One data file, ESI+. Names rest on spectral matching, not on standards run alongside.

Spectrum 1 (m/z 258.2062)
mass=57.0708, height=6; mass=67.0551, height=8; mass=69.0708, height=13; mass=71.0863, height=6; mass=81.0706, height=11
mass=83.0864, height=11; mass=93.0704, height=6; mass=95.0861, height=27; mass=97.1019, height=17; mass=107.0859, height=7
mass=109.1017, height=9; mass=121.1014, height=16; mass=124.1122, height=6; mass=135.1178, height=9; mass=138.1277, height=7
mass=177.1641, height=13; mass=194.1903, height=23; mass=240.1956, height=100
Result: C14H28NO3+; most likely C14H27NO3 as [M+H]+. No structure assigned. Likely class: Fatty Acyls. Energy setting: 27.5.
Chance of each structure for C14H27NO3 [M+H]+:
12% 14-amino-14-oxotetradecanoic acid, NC(=O)CCCCCCCCCCCCC(=O)O (in silico)
6% 14-amino-7-oxotetradecanoic acid, NCCCCCCCC(=O)CCCCCC(=O)O
82% none of these
Assigned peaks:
57.0708: C4H9+
67.0551: C5H7+
69.0708: C5H9+
71.0863: C5H11+
81.0706: C6H9+
83.0864: C6H11+
93.0704: C7H9+
95.0861: C7H11+
97.1019: C7H13+
107.0859: C8H11+
109.1017: C8H13+
121.1014: C9H13+
124.1122: C8H14N+
135.1178: C10H15+
138.1277: C9H16N+
177.1641: C13H21+ loss of CH7NO3
194.1903: C13H24N+ loss of CH2O2 + H2O
240.1956: C14H26NO2+ loss of H2O

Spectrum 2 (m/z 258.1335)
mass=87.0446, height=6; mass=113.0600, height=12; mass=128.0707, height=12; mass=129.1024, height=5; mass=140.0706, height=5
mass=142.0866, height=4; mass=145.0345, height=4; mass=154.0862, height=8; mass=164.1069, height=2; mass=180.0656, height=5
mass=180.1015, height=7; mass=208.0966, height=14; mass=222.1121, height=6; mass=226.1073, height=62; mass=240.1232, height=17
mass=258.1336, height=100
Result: C12H20NO5+; most likely C12H19NO5 as [M+H]+. No structure assigned. Energy setting: 27.5.
Assigned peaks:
87.0446: C4H7O2+
113.0600: C6H9O2+
128.0707: C6H10NO2+
140.0706: C7H10NO2+
142.0866: C7H12NO2+
154.0862: C8H12NO2+
164.1069: C10H14NO+ loss of C2H6O4
180.0656: C9H10NO3+ loss of C3H10O2
180.1015: C10H14NO2+ loss of C2H6O3
208.0966: C11H14NO3+ loss of CH6O2
222.1121: C12H16NO3+ loss of 2 H2O
226.1073: C11H16NO4+ loss of CH4O
240.1232: C12H18NO4+ loss of H2O
258.1336: precursor

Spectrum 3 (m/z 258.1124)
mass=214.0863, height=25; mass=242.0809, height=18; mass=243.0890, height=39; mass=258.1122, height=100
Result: C15H16NO3+; most likely C15H15NO3 as [M+H]+. No structure assigned. Energy setting: 27.5.
Assigned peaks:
214.0863: C13H12NO2+ loss of C2H4O
242.0809: C14H12NO3+ loss of CH4
243.0890: C14H13NO3+•
258.1122: precursor

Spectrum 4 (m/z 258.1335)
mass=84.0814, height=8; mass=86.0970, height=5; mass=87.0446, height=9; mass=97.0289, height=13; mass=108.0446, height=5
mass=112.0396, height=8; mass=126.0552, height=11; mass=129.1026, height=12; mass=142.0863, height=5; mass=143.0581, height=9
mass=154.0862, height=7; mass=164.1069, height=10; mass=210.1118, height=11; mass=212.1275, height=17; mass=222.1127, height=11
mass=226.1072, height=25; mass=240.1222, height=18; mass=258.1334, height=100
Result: C12H20NO5+; most likely C12H19NO5 as [M+H]+. No structure assigned. Energy setting: 27.5.
Assigned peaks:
84.0814: C5H10N+
86.0970: C5H12N+
87.0446: C4H7O2+
97.0289: C5H5O2+
108.0446: C6H6NO+
112.0396: C5H6NO2+
126.0552: C6H8NO2+
142.0863: C7H12NO2+
154.0862: C8H12NO2+
164.1069: C10H14NO+ loss of C2H6O4
210.1118: C11H16NO3+ loss of CH4O2
212.1275: C11H18NO3+ loss of CH2O2
222.1127: C12H16NO3+ loss of 2 H2O
226.1072: C11H16NO4+ loss of CH4O
240.1222: C12H18NO4+ loss of H2O
258.1334: precursor

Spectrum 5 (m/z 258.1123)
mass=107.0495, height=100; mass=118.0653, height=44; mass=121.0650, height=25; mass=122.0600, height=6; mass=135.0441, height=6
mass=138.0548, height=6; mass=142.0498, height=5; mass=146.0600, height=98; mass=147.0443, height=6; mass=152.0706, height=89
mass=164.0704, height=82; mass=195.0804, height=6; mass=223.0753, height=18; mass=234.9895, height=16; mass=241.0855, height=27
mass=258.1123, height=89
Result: Ion formula C15H16NO3+; adduct and structure open. Energy setting: 27.5.
Assigned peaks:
107.0495: C7H7O+
118.0653: C8H8N+
121.0650: C8H9O+
122.0600: C7H8NO+
135.0441: C8H7O2+
138.0548: C7H8NO2+
142.0498: C6H8NO3+
146.0600: C9H8NO+
147.0443: C9H7O2+
152.0706: C8H10NO2+
164.0704: C9H10NO2+ loss of C6H6O
195.0804: C14H11O+ loss of CH5NO2
223.0753: C15H11O2+ loss of H2O + NH3
241.0855: C15H13O3+ loss of NH3
258.1123: precursor

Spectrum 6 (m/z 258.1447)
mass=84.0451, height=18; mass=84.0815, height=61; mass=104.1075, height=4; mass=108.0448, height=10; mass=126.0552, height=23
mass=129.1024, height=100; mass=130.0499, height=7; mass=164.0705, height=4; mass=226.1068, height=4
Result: C11H20N3O4+; most likely C11H19N3O4 as [M+H]+. No structure assigned. Energy setting: 27.5.
Chance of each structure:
15% NC(CCC(=O)NC1CCCCNC1=O)C(=O)O as [M+H]+ (in silico)
4% gamma-Glutamyllysine, NCCCCC(NC(=O)CCC(N)C(=O)O)C(=O)O as [M+H-H2O]+
3% 4-amino-5-oxo-5-[(2-oxoazepan-3-yl)amino]pentanoic acid, NC(CCC(=O)O)C(=O)NC1CCCCNC1=O as [M+H]+
78% none of these
Assigned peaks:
84.0451: C4H6NO+
84.0815: C5H10N+
104.1075: C5H14NO+
108.0448: C6H6NO+
126.0552: C6H8NO2+
129.1024: C6H13N2O+
130.0499: C5H8NO3+
164.0705: C9H10NO2+ loss of C2H10N2O2

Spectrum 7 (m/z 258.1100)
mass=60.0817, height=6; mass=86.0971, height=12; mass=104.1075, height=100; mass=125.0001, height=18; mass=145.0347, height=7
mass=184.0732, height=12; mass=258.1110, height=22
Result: [M]+, C8H21NO6P, O(CC(O)CO)P(=O)(O)OCC[N+](C)(C)C, Glycero-3-phosphocholine [level 2]. Class: Glycerophospholipids. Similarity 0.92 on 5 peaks. Energy setting: 27.5.
Assigned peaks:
60.0817: C3H10N+
86.0971: C5H12N+
104.1075: C5H14NO+
125.0001: C2H6O4P+
184.0732: C5H15NO4P+ loss of C3H6O2
258.1110: precursor

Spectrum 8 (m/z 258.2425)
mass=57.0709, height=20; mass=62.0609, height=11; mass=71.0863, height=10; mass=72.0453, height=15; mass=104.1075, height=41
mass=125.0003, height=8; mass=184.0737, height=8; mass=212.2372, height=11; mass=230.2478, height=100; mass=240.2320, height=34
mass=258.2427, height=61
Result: C15H32NO2+; most likely C15H31NO2 as [M+H]+. No structure assigned. Energy setting: 27.5.
Assigned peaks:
57.0709: C4H9+
62.0609: C2H8NO+
71.0863: C5H11+
72.0453: C3H6NO+
104.1075: C5H14NO+
212.2372: C14H30N+ loss of CH2O2
230.2478: C14H32NO+ loss of CO
240.2320: C15H30NO+ loss of H2O
258.2427: precursor

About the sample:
Species named by the depositors: Coptis chinensis
MS platform: Q Exactive
Project: Reference metabolome of Coptis chinensis, several tissues, redundant spectra removed
